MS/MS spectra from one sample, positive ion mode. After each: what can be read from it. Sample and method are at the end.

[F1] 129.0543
[111.0439, 100] = C6H7O2+ loss of H2O / [83.0490, 41] = C5H7O+ loss of CH2O2 / [55.9346, 36] / [99.0438, 28] = C5H7O2+ loss of CH2O / [129.0544, 25] = C6H9O3+ precursor / [55.0545, 17] = C4H7+ loss of C2H2O3 / [85.0283, 13] = C4H5O2+ loss of C2H4O / [84.0442, 9] / [84.0806, 8] / [119.0187, 8] / [70.0652, 7] / [83.0684, 7] / [69.0335, 6] = C4H5O+ loss of C2H4O2 / [88.9683, 6] / [71.0127, 6] = C3H3O2+ loss of C3H6O / [57.0337, 6] = C3H5O+ loss of C3H4O2 / [56.9650, 5] / [71.0490, 4] = C4H7O+ loss of C2H2O2 / [101.0596, 4] = C5H9O2+ loss of CO
Assignment: Ion formula C6H9O3+; adduct and structure open. Confidence 0.99. It comes off at 2.0 min.
Candidates, with the chance of each: Isosorbide, OC1COC2C(O)COC12 as [M+H-H2O]+, p=0.08; 1,6-dihydroxyhexane-3,4-dione, O=C(CCO)C(=O)CCO as [M+H-H2O]+, p=0.08; 4,5-dioxohexanal, CC(=O)C(=O)CCC=O as [M+H]+, p=0.04; something else, p=0.80

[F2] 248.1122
[248.1124, 100] = C10H18NO6+ precursor / [230.1017, 41] = C10H16NO5+ loss of H2O / [202.1070, 26] = C9H16NO4+ loss of CH2O2 / [81.0334, 23] = C5H5O+ loss of C5H13NO5 / [133.0316, 17] / [99.0440, 13] = C5H7O2+ loss of C5H11NO4 / [131.9500, 9] / [212.0917, 8] = C10H14NO4+ loss of 2 H2O / [117.0540, 8] = C5H9O3+ loss of C5H9NO3 / [229.9866, 7] / [116.0704, 7] = C5H10NO2+ loss of C5H8O4 / [149.9608, 6] / [114.0549, 6] = C5H8NO2+ loss of C5H10O4 / [184.0965, 6] = C9H14NO3+ loss of CH2O2 + H2O / [145.0970, 5] / [87.0438, 5] = C4H7O2+ loss of C6H11NO4 / [174.0759, 5] = C7H12NO4+ loss of C3H6O2 / [104.0705, 5] = C4H10NO2+ loss of C6H8O4 / [203.9718, 4] / [230.1376, 4] / [182.0814, 4] = C9H12NO3+ loss of CH6O3 / [132.0649, 4] = C5H10NO3+ loss of C5H8O3
Assignment: Likely formula C10H17NO6 ([M+H]+, ion C10H18NO6+). Confidence 0.76. It comes off at 2.0 min.

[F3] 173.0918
[173.0916, 100] = C7H13N2O3+ precursor / [156.0652, 38] = C7H10NO3+ loss of NH3 / [127.0863, 33] = C6H11N2O+ loss of CH2O2 / [131.0813, 21] = C5H11N2O2+ loss of C2H2O / [155.0811, 12] = C7H11N2O2+ loss of H2O / [128.0704, 7] = C6H10NO2+ loss of CH3NO / [70.0651, 6] = C4H8N+ loss of C3H5NO3 / [85.0758, 6] = C4H9N2+ loss of C3H4O3 / [84.0804, 4] = C5H10N+ loss of C2H3NO3 / [102.0547, 4] = C4H8NO2+ loss of C3H5NO / [130.9815, 4] / [127.0496, 4] = C5H7N2O2+ loss of C2H6O / [137.0703, 4] = C7H9N2O+ loss of 2 H2O / [144.0653, 4] = C6H10NO3+ loss of CH3N / [84.0442, 3] = C4H6NO+ loss of C3H7NO2 / [110.0596, 3] = C6H8NO+ loss of CH5NO2 / [56.0495, 2] = C3H6N+ loss of C4H7NO3 / [144.9960, 2] / [100.0750, 2] = C5H10NO+ loss of C2H3NO2 / [125.0708, 2] = C6H9N2O+ loss of CH4O2 / [128.9505, 2] / [116.9656, 2]
Assignment: Ion formula C7H13N2O3+; adduct and structure open. Confidence 0.99. It comes off at 2.0 min.

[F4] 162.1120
[162.1121, 100] = C7H16NO3+ precursor / [102.0548, 28] = C4H8NO2+ loss of C3H8O / [98.0598, 15] = C5H8NO+ loss of C2H8O2 / [87.0440, 12] = C4H7O2+ loss of C3H9NO / [144.0656, 9] / [126.0911, 7] = C7H12NO+ loss of 2 H2O / [116.0704, 7] = C5H10NO2+ loss of C2H6O / [76.0756, 7] = C3H10NO+ loss of C4H6O2 / [60.0810, 3] = C3H10N+ loss of C4H6O3 / [144.1017, 3] = C7H14NO2+ loss of H2O / [134.0809, 3] = C5H12NO3+ loss of C2H4 / [70.0649, 2] = C4H8N+ loss of C3H8O3 / [58.0651, 2] = C3H8N+ loss of C4H8O3 / [127.0389, 2] / [84.0438, 1] = C4H6NO+ loss of C3H10O2 / [117.0543, 1] = C5H9O3+ loss of C2H7N / [103.0384, 1] = C4H7O3+ loss of C3H9N / [56.0495, 1] = C3H6N+ loss of C4H10O3 / [126.0545, 1]
Assignment: Ion formula C7H16NO3+; adduct and structure open. Confidence 1.00. It comes off at 2.0 min.

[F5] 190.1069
[190.1072, 100] = C8H16NO4+ precursor / [144.1016, 31] = C7H14NO2+ loss of CH2O2 / [172.0965, 13] = C8H14NO3+ loss of H2O / [173.0908, 11] / [60.0809, 11] = C3H10N+ loss of C5H6O4 / [130.1059, 10] / [84.0806, 7] = C5H10N+ loss of C3H6O4 / [127.0865, 7] / [85.0839, 5] / [129.1020, 5] / [130.0861, 5] = C6H12NO2+ loss of C2H4O2 / [128.0704, 5] = C6H10NO2+ loss of C2H6O2 / [172.1157, 5] / [131.0893, 4] / [131.0338, 4] = C5H7O4+ loss of C3H9N / [148.1163, 3] / [85.0283, 3] = C4H5O2+ loss of C4H11NO2 / [100.0756, 2] = C5H10NO+ loss of C3H6O3 / [127.0944, 2] / [126.0546, 2] = C6H8NO2+ loss of C2H8O2 / [70.0650, 2] = C4H8N+ loss of C4H8O4 / [126.0909, 2] = C7H12NO+ loss of CH2O2 + H2O
Assignment: Ion formula C8H16NO4+; adduct and structure open. Confidence 1.00. It comes off at 2.0 min.

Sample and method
Sample origin: Homo sapiens
Method: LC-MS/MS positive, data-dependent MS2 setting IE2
Treatment: vegan diet
Material: stool
Extract: wet
Study: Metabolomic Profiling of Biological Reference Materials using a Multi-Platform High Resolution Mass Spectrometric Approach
